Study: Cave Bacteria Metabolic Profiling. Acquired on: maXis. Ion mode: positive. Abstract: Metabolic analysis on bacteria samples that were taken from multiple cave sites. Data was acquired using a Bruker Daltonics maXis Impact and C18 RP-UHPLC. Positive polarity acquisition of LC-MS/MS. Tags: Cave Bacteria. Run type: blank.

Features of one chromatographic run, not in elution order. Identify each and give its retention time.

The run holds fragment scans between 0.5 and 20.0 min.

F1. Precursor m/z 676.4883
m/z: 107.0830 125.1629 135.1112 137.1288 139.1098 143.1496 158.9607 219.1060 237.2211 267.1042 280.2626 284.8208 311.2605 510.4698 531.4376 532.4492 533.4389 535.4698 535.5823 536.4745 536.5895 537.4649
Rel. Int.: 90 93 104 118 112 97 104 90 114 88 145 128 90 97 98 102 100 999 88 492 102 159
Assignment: phosphatidylethanolamine; PE 31:1; C36H70NO8P; [M+H]+. Only the total of carbons and double bonds is known. RT 190 s.
Assigned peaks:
  237.2211 = C16H29O+
  280.2626 = C18H34NO+
  311.2605 = C19H35O3+
  510.4698 = C35H60NO+ loss of CH11O7P
  532.4492 = C30H63NO4P+ loss of C6H8O4
  535.4698 = C34H63O4+ loss of C2H8NO4P
  537.4649 = C30H66O5P+ loss of C6H5NO3

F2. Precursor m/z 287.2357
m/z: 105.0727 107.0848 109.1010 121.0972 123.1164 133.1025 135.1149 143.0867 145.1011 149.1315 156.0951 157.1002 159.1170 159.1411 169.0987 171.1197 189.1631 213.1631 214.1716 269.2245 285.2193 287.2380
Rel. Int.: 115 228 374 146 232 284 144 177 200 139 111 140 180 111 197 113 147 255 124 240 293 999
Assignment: Composition C20H31O+; not identified further. Confidence 1.00. RT 416 s.
Assigned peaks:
  107.0848 = C8H11+ loss of C12H20O
  109.1010 = C8H13+ loss of C12H18O
  123.1164 = C9H15+ loss of C11H16O
  133.1025 = C10H13+ loss of C10H18O
  143.0867 = C11H11+ loss of C9H20O
  145.1011 = C11H13+ loss of C9H18O
  149.1315 = C11H17+ loss of C9H14O
  157.1002 = C12H13+ loss of C8H18O
  159.1170 = C12H15+ loss of C8H16O
  189.1631 = C14H21+ loss of C6H10O
  213.1631 = C16H21+ loss of C4H10O
  269.2245 = C20H29+ loss of H2O
  287.2380 = C20H31O+ precursor

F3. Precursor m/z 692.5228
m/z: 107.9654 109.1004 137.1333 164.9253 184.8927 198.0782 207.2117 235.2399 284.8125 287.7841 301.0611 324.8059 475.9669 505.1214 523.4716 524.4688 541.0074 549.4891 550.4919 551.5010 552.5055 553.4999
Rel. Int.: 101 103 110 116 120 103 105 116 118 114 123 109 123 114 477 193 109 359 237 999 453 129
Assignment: Fragments are those of a phosphatidylethanolamine. Mass fits PE 32:0, C37H74NO8P, as [M+H]+. Sum composition; the individual chains are not resolved. RT 1159 s.
Assigned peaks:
  109.1004 = C8H13+
  137.1333 = C10H17+
  198.0782 = C9H12NO4+
  207.2117 = C15H27+
  235.2399 = C17H31+
  523.4716 = C33H63O4+ loss of C4H12NO4P
  524.4688 = C32H62NO4+ loss of C5H13O4P
  549.4891 = C35H65O4+ loss of C2H10NO4P
  550.4919 = C31H69NO4P+ loss of C6H6O4
  551.5010 = C35H67O4+ loss of C2H8NO4P

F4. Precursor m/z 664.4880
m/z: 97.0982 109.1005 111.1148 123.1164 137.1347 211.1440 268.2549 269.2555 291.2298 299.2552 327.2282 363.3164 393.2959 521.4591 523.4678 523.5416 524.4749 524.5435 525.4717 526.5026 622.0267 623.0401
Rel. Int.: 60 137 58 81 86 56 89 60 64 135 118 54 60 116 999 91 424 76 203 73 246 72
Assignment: Fragments are those of a phosphatidylethanolamine. Mass fits PE 30:0, C35H70NO8P, as [M+H]+. RT 400 s.
Assigned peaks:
  109.1005 = C8H13+
  123.1164 = C9H15+
  211.1440 = C9H24O3P+
  291.2298 = C19H31O2+
  299.2552 = C18H35O3+
  521.4591 = C33H61O4+ loss of C2H10NO4P
  524.5435 = C34H70NO2+ loss of CHO6P

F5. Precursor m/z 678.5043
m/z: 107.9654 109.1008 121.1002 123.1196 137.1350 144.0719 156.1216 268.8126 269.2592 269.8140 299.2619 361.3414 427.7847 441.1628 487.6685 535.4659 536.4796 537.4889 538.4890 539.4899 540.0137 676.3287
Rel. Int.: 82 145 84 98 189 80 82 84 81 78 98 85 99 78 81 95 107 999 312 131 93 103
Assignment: Fragments are those of a phosphatidylethanolamine. Mass fits PE 31:0, C36H72NO8P, as [M+H]+. RT 683 s.
Assigned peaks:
  109.1008 = C8H13+
  121.1002 = C9H13+
  536.4796 = C30H67NO4P+ loss of C6H6O4
  537.4889 = C34H65O4+ loss of C2H8NO4P

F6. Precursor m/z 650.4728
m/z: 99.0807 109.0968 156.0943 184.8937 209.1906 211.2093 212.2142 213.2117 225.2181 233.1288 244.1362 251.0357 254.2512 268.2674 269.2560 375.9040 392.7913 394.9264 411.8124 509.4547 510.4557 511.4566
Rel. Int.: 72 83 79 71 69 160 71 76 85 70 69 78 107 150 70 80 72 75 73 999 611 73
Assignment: [M+H]+ of PE 29:0, C34H68NO8P (rule-based lipid annotation). Only the total of carbons and double bonds is known. RT 212 s.
Assigned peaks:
  99.0807 = C6H11O+
  209.1906 = C14H25O+
  233.1288 = C11H22O3P+
  244.1362 = C15H18NO2+
  509.4547 = C32H61O4+ loss of C2H8NO4P
  510.4557 = C31H60NO4+ loss of C3H9O4P
